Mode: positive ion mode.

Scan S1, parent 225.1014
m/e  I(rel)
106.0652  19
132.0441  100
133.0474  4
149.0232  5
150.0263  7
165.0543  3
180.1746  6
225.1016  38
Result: Ion formula C14H13N2O+; adduct and structure open. RT 506 s.
Peak assignments: 225.1016 = C14H13N2O+ precursor; 132.0441 = C8H6NO+ (C6H7N lost); 106.0652 = C7H8N+ (C7H5NO lost)

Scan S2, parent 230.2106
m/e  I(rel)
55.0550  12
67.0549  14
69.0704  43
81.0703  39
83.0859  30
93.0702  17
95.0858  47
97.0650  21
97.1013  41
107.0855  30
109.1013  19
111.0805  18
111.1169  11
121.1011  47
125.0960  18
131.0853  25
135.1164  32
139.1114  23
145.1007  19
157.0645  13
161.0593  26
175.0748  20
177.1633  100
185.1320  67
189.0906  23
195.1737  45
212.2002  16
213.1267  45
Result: Ion C13H28NO2+, likely [M+NH4]+ of C13H24O2; structure open. RT 509 s.
Peak assignments: 212.2002 = C13H26NO+ (H2O lost); 195.1737 = C13H23O+ (H2O + NH3 lost); 177.1633 = C13H21+ (2 H2O + NH3 lost); 135.1164 = C10H15+ (C3H13NO2 lost); 125.0960 = C8H13O+ (C5H15NO lost); 121.1011 = C9H13+ (C4H15NO2 lost); 111.1169 = C8H15+ (C5H13NO2 lost); 111.0805 = C7H11O+ (C6H17NO lost); 109.1013 = C8H13+ (C5H15NO2 lost); 107.0855 = C8H11+ (C5H17NO2 lost); 97.1013 = C7H13+ (C6H15NO2 lost); 97.0650 = C6H9O+ (C7H19NO lost); 95.0858 = C7H11+ (C6H17NO2 lost); 93.0702 = C7H9+ (C6H19NO2 lost); 83.0859 = C6H11+ (C7H17NO2 lost); 81.0703 = C6H9+ (C7H19NO2 lost); 69.0704 = C5H9+ (C8H19NO2 lost); 67.0549 = C5H7+ (C8H21NO2 lost); 55.0550 = C4H7+ (C9H21NO2 lost)

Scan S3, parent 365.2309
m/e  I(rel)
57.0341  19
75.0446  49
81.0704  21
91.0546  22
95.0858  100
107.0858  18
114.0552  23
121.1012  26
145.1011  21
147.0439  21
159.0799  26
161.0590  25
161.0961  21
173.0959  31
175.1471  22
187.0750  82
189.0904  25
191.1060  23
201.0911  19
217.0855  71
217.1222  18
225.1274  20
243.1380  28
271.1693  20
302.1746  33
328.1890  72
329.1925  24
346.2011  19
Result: Ion formula C21H33O5+; adduct and structure open. RT 507 s.
Peak assignments: 271.1693 = C18H23O2+ (C3H10O3 lost); 217.1222 = C14H17O2+ (C7H16O3 lost); 191.1060 = C12H15O2+ (C9H18O3 lost); 189.0904 = C12H13O2+ (C9H20O3 lost); 187.0750 = C12H11O2+ (C9H22O3 lost); 175.1471 = C13H19+ (C8H14O5 lost); 173.0959 = C12H13O+ (C9H20O4 lost); 161.0961 = C11H13O+; 161.0590 = C10H9O2+; 159.0799 = C11H11O+; 147.0439 = C9H7O2+; 145.1011 = C11H13+; 121.1012 = C9H13+; 107.0858 = C8H11+; 95.0858 = C7H11+; 91.0546 = C7H7+; 81.0704 = C6H9+; 75.0446 = C3H7O2+; 57.0341 = C3H5O+

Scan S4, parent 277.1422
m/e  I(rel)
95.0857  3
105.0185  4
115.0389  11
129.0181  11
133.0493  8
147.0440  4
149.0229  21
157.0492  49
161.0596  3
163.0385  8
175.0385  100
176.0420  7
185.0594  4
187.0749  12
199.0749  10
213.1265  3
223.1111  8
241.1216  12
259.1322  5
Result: Ion formula C16H21O4+; adduct and structure open. RT 510 s.
Peak assignments: 259.1322 = C16H19O3+ (H2O lost); 241.1216 = C16H17O2+ (2 H2O lost); 223.1111 = C16H15O+ (3 H2O lost); 199.0749 = C13H11O2+ (C3H10O2 lost); 187.0749 = C12H11O2+ (C4H10O2 lost); 175.0385 = C10H7O3+ (C6H14O lost); 163.0385 = C9H7O3+ (C7H14O lost); 157.0492 = C7H9O4+ (C9H12 lost); 149.0229 = C8H5O3+ (C8H16O lost); 147.0440 = C9H7O2+ (C7H14O2 lost); 133.0493 = C5H9O4+ (C11H12 lost); 129.0181 = C5H5O4+ (C11H16 lost); 115.0389 = C5H7O3+ (C11H14O lost); 105.0185 = C3H5O4+ (C13H16 lost)

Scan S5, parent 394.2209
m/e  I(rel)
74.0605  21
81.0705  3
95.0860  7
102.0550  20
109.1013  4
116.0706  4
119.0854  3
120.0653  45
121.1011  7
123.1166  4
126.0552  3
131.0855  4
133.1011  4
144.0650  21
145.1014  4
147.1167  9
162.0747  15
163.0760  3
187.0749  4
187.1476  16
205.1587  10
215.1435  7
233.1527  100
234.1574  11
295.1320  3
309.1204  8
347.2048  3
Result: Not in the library, but it fragments like Berkedrimane A (CC(=O)NC(C(=O)OC1CCC(C)(C)C2CC=C3C(=O)OCC3C12C)C(C)C) offset by +1.9793 = +O -CH2. Formula C21H31NO6, [M+H]+. The formula is firmer than the structure. RT 504 s.
Peak assignments: 233.1527 = C15H21O2+ (C6H11NO4 lost); 215.1435 = C15H19O+ (C6H13NO5 lost); 205.1587 = C14H21O+ (C7H11NO5 lost); 187.1476 = C14H19+; 147.1167 = C11H15+; 145.1014 = C11H13+; 144.0650 = C6H10NO3+; 133.1011 = C10H13+; 131.0855 = C10H11+; 123.1166 = C9H15+; 121.1011 = C9H13+; 120.0653 = C4H10NO3+; 119.0854 = C9H11+; 116.0706 = C5H10NO2+; 109.1013 = C8H13+; 95.0860 = C7H11+; 81.0705 = C6H9+; 74.0605 = C3H8NO+

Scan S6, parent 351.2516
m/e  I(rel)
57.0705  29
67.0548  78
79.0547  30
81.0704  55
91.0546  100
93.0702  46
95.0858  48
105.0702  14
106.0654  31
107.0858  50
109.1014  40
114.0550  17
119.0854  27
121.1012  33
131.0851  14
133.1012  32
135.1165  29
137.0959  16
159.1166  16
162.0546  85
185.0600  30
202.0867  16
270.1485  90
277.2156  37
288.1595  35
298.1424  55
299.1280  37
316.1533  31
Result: Ion formula C21H35O4+; adduct and structure open. RT 507 s.
Possible structures (probability): Tetrahydrocorticosterone, CC12CC(O)C3C(CCC4CC(O)CCC43C)C1CCC2C(=O)CO as [M+H]+ 0.13; Beta-Cortol, CC12CCC(O)CC1CCC1C2C(O)CC2(C)C1CCC2(O)C(O)CO as [M+H-H2O]+ 0.05; something else 0.82
Peak assignments: 277.2156 = C18H29O2+ (C3H6O2 lost); 159.1166 = C12H15+ (C9H20O4 lost); 137.0959 = C9H13O+; 135.1165 = C10H15+; 133.1012 = C10H13+; 131.0851 = C10H11+; 121.1012 = C9H13+; 119.0854 = C9H11+; 109.1014 = C8H13+; 107.0858 = C8H11+; 105.0702 = C8H9+; 95.0858 = C7H11+; 93.0702 = C7H9+; 91.0546 = C7H7+; 81.0704 = C6H9+; 79.0547 = C6H7+; 67.0548 = C5H7+; 57.0705 = C4H9+

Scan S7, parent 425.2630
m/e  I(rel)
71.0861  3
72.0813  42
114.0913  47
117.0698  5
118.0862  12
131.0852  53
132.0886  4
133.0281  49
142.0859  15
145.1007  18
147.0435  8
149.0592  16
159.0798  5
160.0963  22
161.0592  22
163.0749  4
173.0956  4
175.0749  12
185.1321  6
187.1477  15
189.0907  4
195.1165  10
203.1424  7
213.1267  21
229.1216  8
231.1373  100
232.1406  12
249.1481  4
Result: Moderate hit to Berkedrimane B, CC(=O)NC(C(=O)OC1CCC(C)(C)C2CC=C3C(=O)OCC3(O)C12C)C(C)C; C22H33NO6 as [M+NH4]+. The formula is firmer than the structure. RT 507 s.
Peak assignments: 249.1481 = C15H21O3+ (C7H16N2O3 lost); 231.1373 = C15H19O2+ (C7H18N2O4 lost); 213.1267 = C15H17O+; 195.1165 = C15H15+; 189.0907 = C12H13O2+; 187.1477 = C14H19+; 185.1321 = C14H17+; 175.0749 = C11H11O2+; 163.0749 = C10H11O2+; 161.0592 = C10H9O2+; 160.0963 = C7H14NO3+; 159.0798 = C11H11O+; 149.0592 = C9H9O2+; 147.0435 = C9H7O2+; 145.1007 = C11H13+; 142.0859 = C7H12NO2+; 133.0281 = C8H5O2+; 131.0852 = C10H11+; 118.0862 = C5H12NO2+; 117.0698 = C9H9+; 114.0913 = C6H12NO+; 72.0813 = C4H10N+; 71.0861 = C5H11+

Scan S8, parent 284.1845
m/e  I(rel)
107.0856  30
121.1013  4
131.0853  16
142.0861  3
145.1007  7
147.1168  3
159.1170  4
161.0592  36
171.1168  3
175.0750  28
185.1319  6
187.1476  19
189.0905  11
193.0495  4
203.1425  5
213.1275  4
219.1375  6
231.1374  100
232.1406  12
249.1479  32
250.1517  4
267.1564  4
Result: Ion C15H26NO4+, likely [M+NH4]+ of C15H22O4; structure open. RT 506 s.
Peak assignments: 249.1479 = C15H21O3+ (H2O + NH3 lost); 231.1374 = C15H19O2+ (2 H2O + NH3 lost); 219.1375 = C14H19O2+ (CH7NO2 lost); 203.1425 = C14H19O+ (CH7NO3 lost); 189.0905 = C12H13O2+ (C3H13NO2 lost); 187.1476 = C14H19+ (CH7NO4 lost); 185.1319 = C14H17+ (CH9NO4 lost); 145.1007 = C11H13+ (C4H13NO4 lost); 131.0853 = C10H11+ (C5H15NO4 lost); 107.0856 = C8H11+ (C7H15NO4 lost)

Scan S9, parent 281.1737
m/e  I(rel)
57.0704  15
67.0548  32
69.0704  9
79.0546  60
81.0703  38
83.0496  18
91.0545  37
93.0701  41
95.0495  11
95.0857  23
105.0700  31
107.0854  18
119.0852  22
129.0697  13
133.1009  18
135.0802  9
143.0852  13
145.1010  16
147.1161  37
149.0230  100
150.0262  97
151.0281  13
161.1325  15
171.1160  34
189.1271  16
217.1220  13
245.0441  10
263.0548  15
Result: Ion C16H25O4+, likely [M+H]+ of C16H24O4; structure open. RT 510 s.
Peak assignments: 217.1220 = C14H17O2+ (C2H8O2 lost); 189.1271 = C13H17O+ (C3H8O3 lost); 171.1160 = C13H15+ (C3H10O4 lost); 161.1325 = C12H17+ (C4H8O4 lost); 149.0230 = C8H5O3+ (C8H20O lost); 147.1161 = C11H15+ (C5H10O4 lost); 145.1010 = C11H13+ (C5H12O4 lost); 143.0852 = C11H11+ (C5H14O4 lost); 135.0802 = C9H11O+ (C7H14O3 lost); 133.1009 = C10H13+ (C6H12O4 lost); 129.0697 = C10H9+ (C6H16O4 lost); 119.0852 = C9H11+ (C7H14O4 lost); 107.0854 = C8H11+ (C8H14O4 lost); 105.0700 = C8H9+ (C8H16O4 lost); 95.0857 = C7H11+ (C9H14O4 lost); 95.0495 = C6H7O+ (C10H18O3 lost); 93.0701 = C7H9+ (C9H16O4 lost); 91.0545 = C7H7+ (C9H18O4 lost); 83.0496 = C5H7O+ (C11H18O3 lost); 81.0703 = C6H9+; 79.0546 = C6H7+; 69.0704 = C5H9+; 67.0548 = C5H7+; 57.0704 = C4H9+

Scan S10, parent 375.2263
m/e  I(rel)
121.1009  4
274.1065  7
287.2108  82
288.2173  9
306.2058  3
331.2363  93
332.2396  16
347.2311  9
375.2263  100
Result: Tentative composition C21H31N2O4+. This ion alone may not settle the call. RT 504 s.
Peak assignments: 375.2263 = C21H31N2O4+ precursor; 347.2311 = C20H31N2O3+ (CO lost); 331.2363 = C20H31N2O2+ (CO2 lost); 287.2108 = C18H27N2O+ (C3H4O3 lost); 274.1065 = C15H16NO4+ (C6H15N lost); 121.1009 = C9H13+

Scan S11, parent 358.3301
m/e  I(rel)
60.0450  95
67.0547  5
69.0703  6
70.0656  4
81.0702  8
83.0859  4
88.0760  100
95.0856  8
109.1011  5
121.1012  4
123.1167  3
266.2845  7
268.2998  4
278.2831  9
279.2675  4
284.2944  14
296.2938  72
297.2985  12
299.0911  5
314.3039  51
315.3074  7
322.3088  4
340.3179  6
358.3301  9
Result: Ion formula C21H44NO3+; adduct and structure open. RT 506 s.
Peak assignments: 358.3301 = C21H44NO3+ precursor; 314.3039 = C19H40NO2+ (C2H4O lost); 296.2938 = C19H38NO+ (C2H6O2 lost); 284.2944 = C18H38NO+ (C3H6O2 lost); 278.2831 = C19H36N+ (C2H8O3 lost); 266.2845 = C18H36N+ (C3H8O3 lost); 109.1011 = C8H13+; 95.0856 = C7H11+; 88.0760 = C4H10NO+; 83.0859 = C6H11+; 81.0702 = C6H9+; 69.0703 = C5H9+; 67.0547 = C5H7+; 60.0450 = C2H6NO+

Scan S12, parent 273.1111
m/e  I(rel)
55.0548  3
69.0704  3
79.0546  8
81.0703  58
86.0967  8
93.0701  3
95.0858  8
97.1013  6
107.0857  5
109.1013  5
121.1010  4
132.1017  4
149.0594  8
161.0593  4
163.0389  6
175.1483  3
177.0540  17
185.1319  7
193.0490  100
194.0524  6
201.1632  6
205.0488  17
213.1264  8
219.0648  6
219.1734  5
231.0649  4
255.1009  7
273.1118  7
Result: Ion formula C16H17O4+; adduct and structure open. RT 506 s.
Peak assignments: 273.1118 = C16H17O4+ precursor; 255.1009 = C16H15O3+ (H2O lost); 231.0649 = C13H11O4+ (C3H6 lost); 219.0648 = C12H11O4+ (C4H6 lost); 205.0488 = C11H9O4+ (C5H8 lost); 193.0490 = C10H9O4+ (C6H8 lost); 185.1319 = C14H17+ (C2O4 lost); 177.0540 = C10H9O3+ (C6H8O lost); 163.0389 = C9H7O3+ (C7H10O lost); 161.0593 = C10H9O2+ (C6H8O2 lost); 149.0594 = C9H9O2+ (C7H8O2 lost); 109.1013 = C8H13+ (C8H4O4 lost); 107.0857 = C8H11+ (C8H6O4 lost); 95.0858 = C7H11+ (C9H6O4 lost); 81.0703 = C6H9+ (C10H8O4 lost); 79.0546 = C6H7+ (C10H10O4 lost)

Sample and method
Organisms in the study include: Bacteria, Fungi
Instrument: Q Exactive Plus
Preparation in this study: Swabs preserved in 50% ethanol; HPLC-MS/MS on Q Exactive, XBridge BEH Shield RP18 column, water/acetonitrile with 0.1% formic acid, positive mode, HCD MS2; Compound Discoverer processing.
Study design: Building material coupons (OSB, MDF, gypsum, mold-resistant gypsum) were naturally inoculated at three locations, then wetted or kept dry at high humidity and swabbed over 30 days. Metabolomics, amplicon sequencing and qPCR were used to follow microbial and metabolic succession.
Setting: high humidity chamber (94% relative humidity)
Material: building material coupon swab
Data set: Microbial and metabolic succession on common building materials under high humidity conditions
